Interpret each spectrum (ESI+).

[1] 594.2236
[85.0289:43] C4H5O2+, [90.0555:34], [91.0394:13] C3H7O3+, [97.0288:15] C5H5O2+, [127.0390:46] C6H7O3+, [145.0495:69] C6H9O4+, [163.0600:100] C6H11O5+, [325.1123:15] C12H21O10+.
-> Ion formula C21H40NO18+; adduct and structure open. Likely class: Organooxygen compounds. RT = 111 s

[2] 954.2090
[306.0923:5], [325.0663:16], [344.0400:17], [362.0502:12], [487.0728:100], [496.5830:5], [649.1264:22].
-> Unknown. RT = 114 s

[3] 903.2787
[71.0498:7] C4H7O+, [85.0289:13] C4H5O2+, [129.0547:7] C6H9O3+, [287.0547:100] C15H11O6+, [449.1074:47] C21H21O11+.
-> Level 2: C39H50O24 | [M+H]+ | OC1C(OCC2OC(Oc3c(-c4ccc(O)cc4)oc4cc(OC5OC(CO)C(O)C(O)C5OC5OC(C)C(O)C(O)C5O)cc(O)c4c3=O)C(O)C(O)C2O)OC(C)C(O)C1O Stereochemistry is not determined. RT = 115 s

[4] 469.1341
[85.0289:10] C4H5O2+, [139.0389:100] C7H7O3+, [151.0390:10] C8H7O3+, [163.0385:6] C9H7O3+, [169.0493:14] C8H9O4+, [181.0495:10] C9H9O4+, [289.0705:10] C15H13O6+.
-> Likely formula C21H24O12 ([M+H]+, ion C21H25O12+). Likely class: Flavonoids. RT = 117 s

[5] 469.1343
[85.0289:9] C4H5O2+, [139.0389:100] C7H7O3+, [151.0390:10] C8H7O3+, [163.0387:4] C9H7O3+, [169.0494:15] C8H9O4+, [181.0494:9] C9H9O4+, [289.0704:12] C15H13O6+, [307.0812:5] C15H15O7+.
-> Likely formula C21H24O12 ([M+H]+, ion C21H25O12+). Likely class: Flavonoids. RT = 197 s

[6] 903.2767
[71.0498:7] C4H7O+, [85.0289:13] C4H5O2+, [129.0547:7] C6H9O3+, [287.0547:100] C15H11O6+, [449.1075:49] C21H21O11+.
-> C39H50O24, [M+H]+, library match (level 2). SMILES CC1OC(OCC2OC(Oc3c(-c4ccc(O)cc4)oc4cc(OC5OC(CO)C(O)C(O)C5OC5OC(C)C(O)C(O)C5O)cc(O)c4c3=O)C(O)C(O)C2O)C(O)C(O)C1O A positional isomer or stereoisomer could give the same spectrum. RT = 202 s

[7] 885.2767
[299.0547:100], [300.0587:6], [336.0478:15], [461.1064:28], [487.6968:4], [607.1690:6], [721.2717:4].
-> Unassigned. RT = 207 s

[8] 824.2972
[71.0497:19] C4H7O+, [72.0814:11] C4H10N+, [85.0288:23] C4H5O2+, [129.0549:12] C6H9O3+, [147.0643:4] C6H11O4+, [299.0551:7] C16H11O6+, [336.0120:4], [336.0467:7], [336.0821:6], [370.1281:100] C20H20NO6+, [532.1801:9] C26H30NO11+, [678.2433:5] C32H40NO15+, [824.2925:10] C38H50NO19+ (precursor).
-> Likely formula C38H49NO19 ([M+H]+, ion C38H50NO19+). Likely class: Flavonoids. RT = 223 s.
Chance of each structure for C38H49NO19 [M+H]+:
- CC1OC(OCC2OC(Oc3c(-c4ccc(O)cc4)oc4c(CN5CCCC5)c(O)cc(O)c4c3=O)C(OC3OC(C)C(O)C(O)C3O)C(O)C2O)C(O)C(O)C1O (in silico): 0.24
- not listed: 0.76

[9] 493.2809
[60.0815:50] C3H10N+, [188.0705:77] C11H10NO2+, [247.1438:100] C14H19N2O2+, [331.0819:36], [331.1226:4].
-> Ion formula C28H37N4O4+; adduct and structure open. RT = 225 s

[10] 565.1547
[325.0703:37] C18H13O6+, [349.0707:27], [379.0808:86], [391.0808:50], [397.0913:47] C21H17O8+, [409.0915:100], [427.1023:92] C22H19O9+, [451.1022:27] C24H19O9+, [469.1131:26] C24H21O10+ loss of C2H8O4, [481.1122:39] C25H21O10+ loss of CH8O4, [493.1122:28] C26H21O10+ loss of H8O4, [499.1231:29] C25H23O11+ loss of CH6O3, [511.1236:63] C26H23O11+ loss of 3 H2O, [529.1343:37] C26H25O12+ loss of 2 H2O.
-> Isoschaftoside, C26H28O14, [M+H]+, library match (level 2). SMILES O=c1cc(-c2ccc(O)cc2)oc2c(C3OC(CO)C(O)C(O)C3O)c(O)c(C3OCC(O)C(O)C3O)c(O)c12 The isomer Schaftoside (O=c1cc(-c2ccc(O)cc2)oc2c(C3OCC(O)C(O)C3O)c(O)c(C3OC(CO)C(O)C(O)C3O)c(O)c12) fits about as well. RT = 241 s

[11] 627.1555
[71.0498:6] C4H7O+, [85.0289:16] C4H5O2+, [129.0546:5] C6H9O3+, [303.0496:28] C15H11O7+, [319.0445:100] C15H11O8+.
-> Ion formula C27H31O17+; adduct and structure open. RT = 248 s

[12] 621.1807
[351.0859:85] C20H15O6+, [363.0854:37] C21H15O6+, [381.0965:41] C21H17O7+, [405.0962:86], [417.0968:34], [435.1080:68], [447.1101:39] C18H23O13+, [453.1167:57] C24H21O9+, [465.1196:65], [483.1279:100] C25H23O10+, [507.1315:38], [537.1375:26] C28H25O11+ loss of CH8O4, [549.1371:26] C29H25O11+ loss of H8O4, [567.1501:30] C29H27O12+ loss of 3 H2O.
-> Likely formula C29H32O15 ([M+H]+, ion C29H33O15+). RT = 249 s

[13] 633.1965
[123.0442:14] C7H7O2+, [135.0440:13] C8H7O2+, [139.0389:57] C7H7O3+, [163.0389:100] C9H7O3+, [179.0340:11] C9H7O4+, [181.0858:77] C10H13O3+, [259.0599:10] C14H11O5+, [283.0597:16] C16H11O5+, [301.0704:46] C16H13O6+, [301.1068:39] C17H17O5+, [329.1021:36] C18H17O6+, [341.1017:23] C19H17O6+, [343.1171:19] C19H19O6+, [463.1380:24] C26H23O8+.
-> Likely formula C34H32O12 ([M+H]+, ion C34H33O12+). RT = 249 s

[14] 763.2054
[331.0998:29] C12H20NaO9+, [477.1579:100], [763.2046:56] C33H40NaO19+ (precursor).
-> C33H40O19, [M+Na]+: Clitorin or an isomer (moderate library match). C1(O)C(OCC2OC(Oc3c(-c4ccc(O)cc4)oc4cc(O)cc(O)c4c3=O)C(OC3OC(C)C(O)C(O)C3O)C(O)C2O)OC(C)C(O)C1O. RT = 251 s

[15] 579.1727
[71.0498:42] C4H7O+, [83.0497:9], [85.0289:63] C4H5O2+, [111.0443:13], [127.0391:10], [129.0546:33] C6H9O3+, [163.0601:7], [239.0917:9], [287.0549:100] C15H11O6+, [329.0651:15], [397.0919:17], [415.1026:9], [417.2208:12], [433.1127:11] C21H21O10+.
-> [M+H]+ of C27H30O14. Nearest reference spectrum Kaempferitrin, CC1OC(Oc2cc(O)c3c(=O)c(OC4OC(C)C(O)C(O)C4O)c(-c4ccc(O)cc4)oc3c2)C(O)C(O)C1O; the fit is partial, so an isomer is as likely. Belongs to Phenylpropanoids and polyketides > Flavonoids. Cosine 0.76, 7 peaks. RT = 252 s

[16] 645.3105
[97.0288:6] C5H5O2+, [115.0392:11] C5H7O3+, [133.0497:10] C5H9O4+, [241.1953:7] C18H25+, [251.1796:9] C19H23+, [257.1896:9] C18H25O+, [269.1898:100] C19H25O+, [287.2004:69] C19H27O2+, [297.1848:24] C20H25O2+, [315.1954:71] C20H27O3+, [333.2057:31] C20H29O4+.
-> Ion formula C31H49O14+; adduct and structure open. Likely class: Prenol lipids. RT = 254 s

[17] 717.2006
[78.0223:3], [88.0376:3], [114.9344:3], [161.0594:4] C10H9O2+, [187.7919:3], [336.0395:5], [336.0712:5], [361.0892:5], [523.1417:14], [555.1484:64] C26H28NaO12+, [717.1998:100] C32H38NaO17+ (precursor).
-> Ion formula C32H38NaO17+; adduct and structure open. RT = 258 s

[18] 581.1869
[107.0495:91] C7H7O+, [353.1017:79] C20H17O6+, [365.1016:45], [383.1137:42] C21H19O7+, [395.1124:79], [407.1124:67], [413.1220:32], [419.1115:71] C24H19O7+, [431.1337:100] C22H23O9+, [449.1223:60] C25H21O8+, [461.1242:53] C26H21O8+, [467.1327:31] C25H23O9+, [479.1331:46] C26H23O9+, [497.1438:41] C26H25O10+ loss of CH8O4.
-> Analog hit: 1-[2,4,6-Trihydroxy-3,5-bis(beta-D-glucopyranosyl)phenyl]-3-phenyl-1-propanone | O=C(CCc1ccccc1)c1c(O)c(C2OC(CO)C(O)C(O)C2O)c(O)c(C2OC(CO)C(O)C(O)C2O)c1O | [M+H-H2O]+ | delta +15.9949 | +O. Ion formula C27H33O14+. The scaffold is a hypothesis. RT = 263 s

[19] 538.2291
[137.0597:100] C8H9O2+, [161.0596:25] C10H9O2+, [175.0753:40] C11H11O2+, [187.0756:9] C12H11O2+, [193.0856:7] C11H13O3+, [205.0860:9] C12H13O3+, [279.1014:19] C18H15O3+, [291.1019:7] C19H15O3+, [311.1276:55] C19H19O4+, [323.1273:17], [329.1379:10] C19H21O5+, [341.1382:15] C20H21O5+, [344.2178:10], [506.2702:6].
-> C26H32O11, [M+NH4]+: Dehydrodiconiferyl alcohol 4-O-beta-D-glucopyranoside or an isomer (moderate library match). COc1cc(C2Oc3c(OC)cc(C=CCO)cc3C2CO)ccc1OC1OC(CO)C(O)C(O)C1O. Class: Phenylpropanoids and polyketides > 2-arylbenzofuran flavonoids. RT = 264 s

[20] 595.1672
[71.0500:7] C4H7O+, [85.0289:11] C4H5O2+, [129.0549:4] C6H9O3+, [271.0598:43] C15H11O5+, [287.0548:100] C15H11O6+.
-> Ion formula C27H31O15+; adduct and structure open. Likely class: Flavonoids. RT = 274 s

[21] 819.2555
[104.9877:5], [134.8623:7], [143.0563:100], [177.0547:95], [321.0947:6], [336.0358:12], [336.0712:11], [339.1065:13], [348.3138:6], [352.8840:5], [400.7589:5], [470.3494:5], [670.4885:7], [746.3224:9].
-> No annotation. RT = 275 s

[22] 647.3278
[97.0289:4] C5H5O2+, [115.0393:8] C5H7O3+, [133.0496:7] C5H9O4+, [253.1950:8] C19H25+, [259.2056:9] C18H27O+, [271.2054:76] C19H27O+, [289.2160:75] C19H29O2+, [299.2004:30] C20H27O2+, [317.2109:100] C20H29O3+, [335.2214:42] C20H31O4+.
-> Ion formula C31H51O14+; adduct and structure open. Likely class: Prenol lipids. RT = 278 s

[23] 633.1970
[123.0442:17] C7H7O2+, [135.0440:21] C8H7O2+, [139.0389:68] C7H7O3+, [163.0388:100] C9H7O3+, [181.0858:78] C10H13O3+, [193.0859:8] C11H13O3+, [205.0857:16] C12H13O3+, [273.0756:13] C15H13O5+, [283.0598:10] C16H11O5+, [301.0710:44] C16H13O6+, [315.1222:12] C18H19O5+, [325.1066:10] C19H17O5+, [329.1017:7] C18H17O6+, [343.1173:26] C19H19O6+.
-> Likely formula C34H32O12 ([M+H]+, ion C34H33O12+). RT = 279 s

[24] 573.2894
[263.1971:3] C15H28NaO2+, [333.0790:42] C11H18NaO10+, [335.0947:16] C11H20NaO10+, [336.0551:2], [573.2874:100] C26H46NaO12+ (precursor).
-> Likely formula C26H46O12 ([M+Na]+, ion C26H46NaO12+). RT = 281 s

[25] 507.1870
[85.0291:15] C4H5O2+, [123.0440:21] C7H7O2+, [127.0392:8] C6H7O3+, [137.0596:7] C8H9O2+, [147.0442:11] C9H7O2+, [151.0392:8] C8H7O3+, [165.0546:24] C9H9O3+, [193.0860:100] C11H13O3+, [285.0748:9] C16H13O5+, [291.2677:7], [303.0866:39] C16H15O6+, [309.2787:9], [327.1230:9] C19H19O5+, [345.1318:23] C19H21O6+.
-> Ion formula C25H31O11+; adduct and structure open. Likely class: Flavonoids. RT = 283 s

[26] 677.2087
[145.0286:5] C9H5O2+, [177.0546:100] C10H9O3+, [321.0967:19] C16H17O7+, [339.1073:12] C16H19O8+.
-> [M+H-H2O]+ of C32H38O17: helonioside A, COc1cc(C=CC(=O)OCC2OC(CO)(OC3OC(CO)C(O)C(O)C3O)C(OC(=O)C=Cc3ccc(O)c(OC)c3)C2O)ccc1O, or an isomer much like it. Likely class: Cinnamic acids and derivatives. RT = 284 s

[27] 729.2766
[147.0440:5] C9H7O2+, [153.0546:63] C8H9O3+, [167.0701:25] C9H11O3+, [187.0754:7] C12H11O2+, [216.0780:6], [229.0859:8] C14H13O3+, [279.1017:7] C18H15O3+, [307.0962:42] C19H15O4+, [309.1125:7] C19H17O4+, [319.0957:11] C20H15O4+, [323.1276:10] C20H19O4+, [339.1226:100] C20H19O5+, [341.1386:14] C20H21O5+, [351.1224:37] C21H19O5+.
-> Ion formula C37H45O15+; adduct and structure open. RT = 285 s

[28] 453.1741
[127.0389:1] C6H7O3+, [161.0694:1], [185.0423:2] C6H10NaO5+, [203.0526:13] C6H12NaO6+, [229.1191:2] C13H18NaO2+, [232.7456:1], [247.1306:2] C13H20NaO3+, [273.1104:1] C14H18NaO4+, [273.1390:1], [291.0893:1], [291.1190:18] C14H20NaO5+, [291.1548:4] C15H24NaO4+, [409.1819:5] C19H30NaO8+ loss of CO2, [453.1710:100] C20H30NaO10+ (precursor).
-> Likely formula C20H30O10 ([M+Na]+, ion C20H30NaO10+). RT = 287 s

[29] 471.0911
[113.0356:2], [185.0421:12] C6H10NaO5+, [218.1207:2], [228.2490:2], [308.0297:7] C15H9NaO6+•, [309.0364:22] C15H10NaO6+, [471.0898:100] C21H20NaO11+ (precursor).
-> [M+Na]+ of C21H20O11: Kaempferol-3-O-glucoside, O=c1c(OC2OC(CO)C(O)C(O)C2O)c(-c2ccc(O)cc2)oc2cc(O)cc(O)c12, or an isomer much like it. Likely class: Flavonoids. RT = 288 s.
Chance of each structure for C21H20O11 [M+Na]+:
- Kaempferol-3-O-glucoside, O=c1c(OC2OC(CO)C(O)C(O)C2O)c(-c2ccc(O)cc2)oc2cc(O)cc(O)c12: 0.41
- kaempferol 3-O-glucofuranoside, O=c1c(OC2OC(C(O)CO)C(O)C2O)c(-c2ccc(O)cc2)oc2cc(O)cc(O)c12: 0.04
- not listed: 0.55

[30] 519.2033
[137.0597:100] C8H9O2+, [307.0963:26] C19H15O4+, [309.1125:16] C19H17O4+, [321.1132:35] C20H17O4+, [327.1217:22] C19H19O5+, [335.1295:19] C21H19O4+, [336.0699:16], [339.1234:26] C20H19O5+, [347.1270:32] C22H19O4+, [365.1381:28] C22H21O5+, [395.1479:19] C23H23O6+, [448.1510:90] C26H24O7+•, [501.1914:27] C30H29O7+ loss of H2O, [519.2056:30] C30H31O8+ (precursor).
-> Ion formula C30H31O8+; adduct and structure open. RT = 289 s

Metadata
Organism: Wisteria frutescens
Acquired on: Orbitrap Fusion
Sample: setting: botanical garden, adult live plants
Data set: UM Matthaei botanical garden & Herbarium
